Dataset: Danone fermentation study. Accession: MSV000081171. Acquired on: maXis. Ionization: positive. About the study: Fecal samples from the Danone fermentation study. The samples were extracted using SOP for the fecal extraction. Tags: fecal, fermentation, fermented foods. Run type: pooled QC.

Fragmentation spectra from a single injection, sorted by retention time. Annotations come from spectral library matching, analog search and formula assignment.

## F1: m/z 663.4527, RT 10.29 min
87.0444 7
117.0899 7
251.0482 12
327.0768 8 C18H16O4P+
328.0812 9
383.1452 17
439.2009 21 C26H32O4P+
495.2646 37 C30H40O4P+
496.2695 19
551.3280 34 C34H48O4P+
552.3311 12
607.3871 34 C38H56O4P+ (C4H8 lost)
608.3959 11 C38H57O4P+•
663.4511 100 precursor
What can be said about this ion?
[M+H]+ of C42H63O4P. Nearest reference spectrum Tris(2,4-di-tert-butylphenyl)phosphate, CC(C)(C)c1ccc(OP(=O)(Oc2ccc(C(C)(C)C)cc2C(C)(C)C)Oc2ccc(C(C)(C)C)cc2C(C)(C)C)c(C(C)(C)C)c1; the fit is partial, so an isomer is as likely.

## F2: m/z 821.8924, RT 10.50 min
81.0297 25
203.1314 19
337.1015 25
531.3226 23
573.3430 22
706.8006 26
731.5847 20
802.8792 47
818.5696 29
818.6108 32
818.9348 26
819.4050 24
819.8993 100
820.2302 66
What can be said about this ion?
Not annotated.

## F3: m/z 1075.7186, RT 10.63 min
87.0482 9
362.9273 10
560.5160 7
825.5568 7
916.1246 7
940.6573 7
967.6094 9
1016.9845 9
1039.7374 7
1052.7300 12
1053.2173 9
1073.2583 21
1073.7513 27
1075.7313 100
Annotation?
No confident match or formula.

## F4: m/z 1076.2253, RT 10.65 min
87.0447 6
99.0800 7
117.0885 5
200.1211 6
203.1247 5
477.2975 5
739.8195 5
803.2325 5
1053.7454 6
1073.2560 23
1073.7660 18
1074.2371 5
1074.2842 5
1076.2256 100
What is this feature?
Unassigned.

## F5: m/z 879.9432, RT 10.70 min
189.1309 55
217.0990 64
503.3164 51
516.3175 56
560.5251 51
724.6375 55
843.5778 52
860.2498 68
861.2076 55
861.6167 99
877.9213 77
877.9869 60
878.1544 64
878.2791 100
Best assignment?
Unknown.

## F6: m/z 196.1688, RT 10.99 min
81.0697 5 C6H9+
85.0649 6 C5H9O+
99.0783 11
113.0970 7
137.1314 5 C10H17+ (C2H5NO lost)
150.1019 8
154.1587 6 C10H20N+ (C2H2O lost)
155.1423 21 C10H19O+ (C2H3N lost)
156.1444 14
196.1697 100 precursor
Identity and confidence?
Ion formula C12H22NO+; adduct and structure open. Confidence 0.91.
